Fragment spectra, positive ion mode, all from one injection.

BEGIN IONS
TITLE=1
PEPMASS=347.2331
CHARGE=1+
69.0704 31 C5H9+
81.0699 36 C6H9+
91.0542 21
93.0698 28
95.0857 32 C7H11+
105.0334 69 C7H5O+
107.0855 22
109.1010 26
119.0855 11
121.0285 74 C7H5O2+
121.1009 29
125.0956 19
130.0650 38 C9H8N+
131.0852 20
133.1011 19
135.0803 19
136.0628 24
149.0599 748 C9H9O2+
149.0710 94 C8H9N2O+
158.0596 11
161.0709 21
163.1120 23
165.0547 717 C9H9O3+
174.0546 23
175.0865 58 C10H11N2O+
179.0336 29
192.0654 66 C10H10NO3+
218.0817 114 C12H12NO3+
221.0923 122 C11H13N2O3+
244.2052 22
270.1851 30 C18H24NO+ (loss of C2H7NO2)
287.2119 43 C18H27N2O+ (loss of C2H4O2)
293.2109 20
329.2179 29
330.2057 53 C20H28NO3+ (loss of NH3)
347.2326 999 C20H31N2O3+ (precursor)
END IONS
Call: Ion C20H31N2O3+, likely [M+H]+ of C20H30N2O3; structure open. Estimated probability 0.83. Retention 5.0 min.

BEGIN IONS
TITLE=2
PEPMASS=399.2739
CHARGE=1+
55.0548 239 C4H7+
57.0704 146 C4H9+
67.0545 614 C5H7+
69.0701 194 C5H9+
79.0544 195 C6H7+
81.0700 999 C6H9+
83.0856 231 C6H11+
85.0648 614 C5H9O+
91.0543 145 C7H7+
93.0698 295 C7H9+
95.0855 404 C7H11+
97.1012 454 C7H13+
99.0804 957 C6H11O+
105.0698 231 C8H9+
107.0491 148 C7H7O+
107.0856 368 C8H11+
109.1012 932 C8H13+
119.0855 285 C9H11+
121.1012 206 C9H13+
125.0960 610 C8H13O+
131.0857 134 C10H11+
133.1012 493 C10H13+
135.0805 139 C9H11O+
135.1168 242 C10H15+
145.1010 203 C11H13+
147.1165 248 C11H15+
159.1166 200 C12H15+
173.1173 179 C9H17O3+
175.1117 254 C12H15O+
189.1123 373 C9H17O4+
201.1640 149 C15H21+
227.1272 296 C12H19O4+
303.2311 136 C20H31O2+ (loss of C2H8O4)
327.2315 356 C22H31O2+ (loss of H8O4)
345.2427 275 C22H33O3+ (loss of 3 H2O)
363.2544 146 C22H35O4+ (loss of 2 H2O)
END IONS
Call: Ion C22H39O6+, likely [M+H]+ of C22H38O6; structure open. Estimated probability 0.83. Retention 5.0 min.

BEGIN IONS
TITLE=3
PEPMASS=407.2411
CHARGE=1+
55.0550 226 C4H7+
67.0545 297 C5H7+
69.0702 334 C5H9+
79.0545 153 C6H7+
81.0701 384 C6H9+
83.0857 239 C6H11+
85.0648 292 C5H9O+
93.0699 378 C7H9+
95.0855 567 C7H11+
99.0804 432 C6H11O+
101.0597 146 C5H9O2+
105.0699 379 C8H9+
107.0857 512 C8H11+
109.0649 149 C7H9O+
109.1015 484 C8H13+
119.0857 349 C9H11+
121.1011 312 C9H13+
123.0441 884 C7H7O2+
123.0805 255 C8H11O+
131.0856 330 C10H11+
133.1010 378 C10H13+
135.0440 380 C8H7O2+
135.0806 342 C9H11O+
145.1015 146 C11H13+
147.1165 243 C11H15+
149.0598 376 C9H9O2+
149.0963 327 C10H13O+
159.1166 267 C12H15+
165.0549 263 C9H9O3+
165.0911 160 C10H13O2+
167.1064 310 C10H15O2+
175.0756 151 C11H11O2+
233.1162 278 C14H17O3+
353.2478 364
371.2582 367
407.2437 999 C23H35O6+ (precursor)
END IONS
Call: Ion formula probably C23H35O6+. Estimated probability 0.54. Retention 5.0 min.

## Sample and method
Sample origin: Homo sapiens
Instrument: Q Exactive
Preparation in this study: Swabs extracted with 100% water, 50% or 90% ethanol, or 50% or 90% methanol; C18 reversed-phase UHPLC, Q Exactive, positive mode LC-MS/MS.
Dose: 20 mg feces
Material: feces
Method: C18 RP-UHPLC Q Exactive positive
Study: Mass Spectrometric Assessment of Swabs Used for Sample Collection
Tags: Swab, metabolomics, GNPS, feces
